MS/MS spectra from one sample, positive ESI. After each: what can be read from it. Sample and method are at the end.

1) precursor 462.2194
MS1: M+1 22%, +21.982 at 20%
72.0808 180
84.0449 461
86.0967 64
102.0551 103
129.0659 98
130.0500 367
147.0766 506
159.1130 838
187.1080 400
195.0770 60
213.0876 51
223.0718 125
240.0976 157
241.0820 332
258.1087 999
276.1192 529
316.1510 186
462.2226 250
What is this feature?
Likely formula C18H31N5O9 ([M+H]+, ion C18H32N5O9+). Likely class: Carboxylic acids and derivatives. Confidence 1.00. Retention time: 8.6 min. Collision energy 30.
Structure candidates for C18H31N5O9 [M+H]+, most likely first: CC(C)C(NC(=O)C(N)CO)C(=O)NC(CCC(=O)O)C(=O)NC(CCC(N)=O)C(=O)O (in silico): 13%; other: 87%
Annotated peaks: 462.2226 C18H32N5O9+ (precursor); 316.1510 C13H22N3O6+ (loss of C5H10N2O3); 276.1192 C10H18N3O6+ (loss of C8H14N2O3); 258.1087 C10H16N3O5+; 241.0820 C10H13N2O5+; 240.0976 C10H14N3O4+; 223.0718 C10H11N2O4+; 213.0876 C9H13N2O4+; 195.0770 C9H11N2O3+; 187.1080 C8H15N2O3+; 159.1130 C7H15N2O2+; 147.0766 C5H11N2O3+; 130.0500 C5H8NO3+; 129.0659 C5H9N2O2+; 102.0551 C4H8NO2+; 86.0967 C5H12N+; 84.0449 C4H6NO+; 72.0808 C4H10N+

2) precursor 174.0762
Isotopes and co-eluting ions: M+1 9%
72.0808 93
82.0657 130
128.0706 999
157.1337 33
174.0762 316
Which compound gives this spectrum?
Likely formula C7H11NO4 ([M+H]+, ion C7H12NO4+). Likely class: Carboxylic acids and derivatives. Confidence 0.96. Retention time: 8.6 min. Collision energy 30.
Annotated peaks: 174.0762 C7H12NO4+ (precursor); 128.0706 C6H10NO2+ (loss of CH2O2); 82.0657 C5H8N+ (loss of C2H4O4); 72.0808 C4H10N+ (loss of C3H2O4)

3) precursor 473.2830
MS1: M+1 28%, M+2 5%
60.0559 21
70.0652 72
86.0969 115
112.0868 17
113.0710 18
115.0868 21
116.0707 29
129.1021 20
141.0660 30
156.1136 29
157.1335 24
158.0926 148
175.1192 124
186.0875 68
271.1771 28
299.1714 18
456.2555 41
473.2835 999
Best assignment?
Likely formula C19H36N8O6 ([M+H]+, ion C19H37N8O6+). Likely class: Polypeptides. Confidence 0.99. Retention time: 8.6 min. Collision energy 30.
Annotated peaks: 473.2835 C19H37N8O6+ (precursor); 299.1714 C13H23N4O4+ (loss of C6H14N4O2); 271.1771 C12H23N4O3+; 186.0875 C7H12N3O3+; 175.1192 C6H15N4O2+; 158.0926 C6H12N3O2+; 157.1335 C8H17N2O+; 156.1136 C7H14N3O+; 141.0660 C6H9N2O2+; 129.1021 C6H13N2O+; 116.0707 C5H10NO2+; 115.0868 C5H11N2O+; 113.0710 C5H9N2O+; 112.0868 C5H10N3+; 86.0969 C5H12N+; 70.0652 C4H8N+

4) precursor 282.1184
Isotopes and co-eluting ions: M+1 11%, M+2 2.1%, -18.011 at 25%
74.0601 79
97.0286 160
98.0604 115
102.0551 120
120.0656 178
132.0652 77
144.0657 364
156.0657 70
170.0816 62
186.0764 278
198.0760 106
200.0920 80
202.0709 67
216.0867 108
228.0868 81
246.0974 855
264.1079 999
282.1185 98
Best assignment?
Likely formula C10H19NO8 ([M+H]+, ion C10H20NO8+). Confidence 1.00. Retention time: 8.5 min. Collision energy 30.
Structure candidates for C10H19NO8 [M+H]+, most likely first: CC(O)C(NCC1(O)OCC(O)C(O)C1O)C(=O)O: 9%; CC(O)C(NCC(=O)C(O)C(O)C(O)CO)C(=O)O: 6%; CC(O)C(NC(C=O)C(O)C(O)C(O)CO)C(=O)O (in silico): 6%; N-(1-Deoxy-1-fructosyl)threonine, CC(O)C(NCC1(O)OC(CO)C(O)C1O)C(=O)O: 4%; other: 75%
Annotated peaks: 282.1185 C10H20NO8+ (precursor); 264.1079 C10H18NO7+ (loss of H2O); 246.0974 C10H16NO6+ (loss of 2 H2O); 228.0868 C10H14NO5+ (loss of 3 H2O); 216.0867 C9H14NO5+ (loss of CH6O3); 202.0709 C8H12NO5+ (loss of C2H8O3); 200.0920 C9H14NO4+ (loss of CH6O4); 198.0760 C9H12NO4+ (loss of CH8O4); 186.0764 C8H12NO4+ (loss of C2H8O4); 170.0816 C8H12NO3+ (loss of C2H8O5); 156.0657 C7H10NO3+ (loss of C3H10O5); 144.0657 C6H10NO3+ (loss of C4H10O5); 132.0652 C5H10NO3+ (loss of C5H10O5); 120.0656 C4H10NO3+ (loss of C6H10O5); 102.0551 C4H8NO2+ (loss of C6H12O6); 98.0604 C5H8NO+ (loss of C5H12O7); 97.0286 C5H5O2+ (loss of C5H15NO6); 74.0601 C3H8NO+

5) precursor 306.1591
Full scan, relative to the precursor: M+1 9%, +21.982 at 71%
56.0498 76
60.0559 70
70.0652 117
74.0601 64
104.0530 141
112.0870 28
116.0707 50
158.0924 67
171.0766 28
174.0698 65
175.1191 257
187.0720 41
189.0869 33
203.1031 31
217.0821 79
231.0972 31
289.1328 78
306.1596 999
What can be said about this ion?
Likely formula C11H23N5O3S ([M+H]+, ion C11H24N5O3S+). Likely class: Carboxylic acids and derivatives. Confidence 0.90. Retention time: 8.6 min. Collision energy 30.
Structure candidates for C11H23N5O3S [M+H]+, most likely first: methionylarginine, CSCCC(N)C(=O)NC(CCCNC(=N)N)C(=O)O: 19%; Arginylmethionine, CSCCC(NC(=O)C(N)CCCNC(=N)N)C(=O)O: 10%; other: 71%
Annotated peaks: 306.1596 C11H24N5O3S+ (precursor); 289.1328 C11H21N4O3S+ (loss of NH3); 175.1191 C6H15N4O2+ (loss of C5H9NOS); 174.0698 C6H12N3OS+ (loss of C5H12N2O2); 171.0766 C7H11N2O3+ (loss of C4H13N3S); 158.0924 C6H12N3O2+ (loss of C5H12N2OS); 116.0707 C5H10NO2+ (loss of C6H14N4OS); 112.0870 C5H10N3+ (loss of C6H14N2O3S); 104.0530 C4H10NS+; 74.0601 C3H8NO+; 70.0652 C4H8N+; 56.0498 C3H6N+

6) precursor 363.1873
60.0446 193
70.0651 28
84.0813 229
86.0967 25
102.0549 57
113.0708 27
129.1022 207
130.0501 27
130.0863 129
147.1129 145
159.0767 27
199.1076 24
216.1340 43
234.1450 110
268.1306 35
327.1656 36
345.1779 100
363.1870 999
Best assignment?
Likely formula C14H26N4O7 ([M+H]+, ion C14H27N4O7+). Likely class: Carboxylic acids and derivatives. Confidence 0.96. Retention time: 8.5 min. Collision energy 30.
Annotated peaks: 363.1870 C14H27N4O7+ (precursor); 345.1779 C14H25N4O6+ (loss of H2O); 234.1450 C9H20N3O4+ (loss of C5H7NO3); 216.1340 C9H18N3O3+ (loss of C5H9NO4); 199.1076 C9H15N2O3+ (loss of C5H12N2O4); 159.0767 C6H11N2O3+; 147.1129 C6H15N2O2+; 130.0863 C6H12NO2+; 130.0501 C5H8NO3+; 129.1022 C6H13N2O+; 113.0708 C5H9N2O+; 102.0549 C4H8NO2+; 86.0967 C5H12N+; 84.0813 C5H10N+; 70.0651 C4H8N+; 60.0446 C2H6NO+

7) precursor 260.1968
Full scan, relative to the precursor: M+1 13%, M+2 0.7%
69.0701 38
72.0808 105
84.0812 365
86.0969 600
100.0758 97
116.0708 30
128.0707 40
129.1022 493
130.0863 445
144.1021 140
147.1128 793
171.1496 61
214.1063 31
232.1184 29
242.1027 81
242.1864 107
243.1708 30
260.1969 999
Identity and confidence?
Ion formula C12H26N3O3+; adduct and structure open. Likely class: Carboxylic acids and derivatives. May be an in-source fragment. Confidence 1.00. Retention time: 8.6 min. Collision energy 30.
Annotated peaks: 260.1969 C12H26N3O3+ (precursor); 242.1864 C12H24N3O2+ (loss of H2O); 171.1496 C9H19N2O+ (loss of C3H7NO2); 147.1128 C6H15N2O2+ (loss of C6H11NO); 144.1021 C7H14NO2+ (loss of C5H12N2O); 130.0863 C6H12NO2+ (loss of C6H14N2O); 129.1022 C6H13N2O+ (loss of C6H13NO2); 128.0707 C6H10NO2+ (loss of C6H16N2O); 100.0758 C5H10NO+ (loss of C7H16N2O2); 86.0969 C5H12N+ (loss of C7H14N2O3); 84.0812 C5H10N+ (loss of C7H16N2O3); 72.0808 C4H10N+ (loss of C8H16N2O3); 69.0701 C5H9+ (loss of C7H17N3O3)

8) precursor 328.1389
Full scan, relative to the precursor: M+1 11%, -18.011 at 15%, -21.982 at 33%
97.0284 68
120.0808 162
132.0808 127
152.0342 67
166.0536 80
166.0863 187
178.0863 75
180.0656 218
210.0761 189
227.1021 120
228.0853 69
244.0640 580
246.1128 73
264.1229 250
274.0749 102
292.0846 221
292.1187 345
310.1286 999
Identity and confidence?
Ion formula C15H22NO7+; adduct and structure open. Confidence 0.91. Retention time: 8.5 min. Collision energy 30.
Structure candidates for C15H21NO7 [M+H]+, most likely first: O=CC(NC(Cc1ccccc1)C(=O)O)C(O)C(O)C(O)CO: 14%; NC(Cc1ccccc1)C(=O)OC(C=O)C(O)C(O)C(O)CO: 3%; other: 83%
Annotated peaks: 310.1286 C15H20NO6+ (loss of H2O); 292.1187 C15H18NO5+ (loss of 2 H2O); 264.1229 C14H18NO4+ (loss of CH2O2 + H2O); 246.1128 C14H16NO3+ (loss of CH6O4); 210.0761 C10H12NO4+ (loss of C5H10O3); 180.0656 C9H10NO3+ (loss of C6H12O4); 178.0863 C10H12NO2+ (loss of C5H10O5); 166.0863 C9H12NO2+ (loss of C6H10O5); 152.0342 C7H6NO3+ (loss of C8H16O4); 132.0808 C9H10N+ (loss of C6H12O7); 120.0808 C8H10N+; 97.0284 C5H5O2+

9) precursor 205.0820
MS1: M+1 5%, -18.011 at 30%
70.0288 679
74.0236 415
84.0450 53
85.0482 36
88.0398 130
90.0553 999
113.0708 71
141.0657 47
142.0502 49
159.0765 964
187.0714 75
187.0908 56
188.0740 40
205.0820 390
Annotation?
Likely formula C7H12N2O5 ([M+H]+, ion C7H13N2O5+). Confidence 0.96. Retention time: 8.5 min. Collision energy 30.
Structure candidates for C7H12N2O5 [M+H]+, most likely first: beta-aspartyl-alanine, CC(NC(=O)CC(N)C(=O)O)C(=O)O: 38%; aspartylalanine, CC(NC(=O)C(N)CC(=O)O)C(=O)O: 14%; Ala-asp, CC(N)C(=O)NC(CC(=O)O)C(=O)O: 3%; other: 45%
Annotated peaks: 205.0820 C7H13N2O5+ (precursor); 187.0714 C7H11N2O4+ (loss of H2O); 159.0765 C6H11N2O3+ (loss of CH2O2); 142.0502 C6H8NO3+ (loss of CH5NO2); 141.0657 C6H9N2O2+ (loss of CH2O2 + H2O); 113.0708 C5H9N2O+ (loss of C2H4O4); 90.0553 C3H8NO2+ (loss of C4H5NO3); 88.0398 C3H6NO2+ (loss of C4H7NO3); 84.0450 C4H6NO+ (loss of C3H7NO4); 74.0236 C2H4NO2+ (loss of C5H9NO3); 70.0288 C3H4NO+ (loss of C4H9NO4)

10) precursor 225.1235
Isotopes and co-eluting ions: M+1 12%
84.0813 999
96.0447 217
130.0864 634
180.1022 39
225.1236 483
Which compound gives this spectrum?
Ion formula C11H17N2O3+; adduct and structure open. Likely class: Carboxylic acids and derivatives. Confidence 1.00. Retention time: 8.6 min. Collision energy 30.
Structure candidates, most likely first: 2-amino-6-(3-hydroxypyridin-1-ium-1-yl)hexanoic acid, NC(CCCC[n+]1cccc(O)c1)C(=O)O as [M]+: 30%; NC(CCCCn1ccc(=O)cc1)C(=O)O as [M+H]+ (in silico): 4%; other: 66%
Annotated peaks: 225.1236 C11H17N2O3+ (precursor); 130.0864 C6H12NO2+ (loss of C5H5NO); 96.0447 C5H6NO+ (loss of C6H11NO2); 84.0813 C5H10N+ (loss of C6H7NO3)

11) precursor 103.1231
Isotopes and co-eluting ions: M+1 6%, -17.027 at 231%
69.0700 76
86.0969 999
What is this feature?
Ion formula C5H15N2+; adduct and structure open. Likely class: Organonitrogen compounds. May be an in-source fragment. Confidence 1.00. Retention time: 8.6 min. Collision energy 30.
Annotated peaks: 86.0969 C5H12N+ (loss of NH3)

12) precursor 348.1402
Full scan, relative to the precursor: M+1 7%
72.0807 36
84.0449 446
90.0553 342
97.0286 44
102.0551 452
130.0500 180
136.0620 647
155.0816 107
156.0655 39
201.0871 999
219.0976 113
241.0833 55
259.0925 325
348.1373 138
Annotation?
Likely formula C13H21N3O8 ([M+H]+, ion C13H22N3O8+). Likely class: Carboxylic acids and derivatives. Confidence 1.00. Retention time: 8.5 min. Collision energy 30.
Annotated peaks: 348.1373 C13H22N3O8+ (precursor); 259.0925 C10H15N2O6+ (loss of C3H7NO2); 219.0976 C8H15N2O5+ (loss of C5H7NO3); 201.0871 C8H13N2O4+ (loss of C5H9NO4); 155.0816 C7H11N2O2+ (loss of C6H11NO6); 130.0500 C5H8NO3+; 102.0551 C4H8NO2+; 97.0286 C5H5O2+; 90.0553 C3H8NO2+; 84.0449 C4H6NO+

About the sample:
Mass spectrometer: Thermo Q Exactive HF hybrid Orbitrap
Study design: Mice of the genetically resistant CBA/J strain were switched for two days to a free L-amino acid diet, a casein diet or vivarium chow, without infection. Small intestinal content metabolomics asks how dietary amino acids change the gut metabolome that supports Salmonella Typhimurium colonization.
Preparation in this study: Intestinal content lysed in acetonitrile/methanol/ammonium bicarbonate, protein precipitated with methanol, MTBE liquid-liquid extraction, hydrophilic phase analysed by HILIC ( XBridge BEH Amide) on Q Exactive HF, positive mode.
Sample metadata: run type: pooled QC; chromatography: HILIC; XBridge BEH Amide (100 x 2.1mm,2.5um); material: Feces
Study: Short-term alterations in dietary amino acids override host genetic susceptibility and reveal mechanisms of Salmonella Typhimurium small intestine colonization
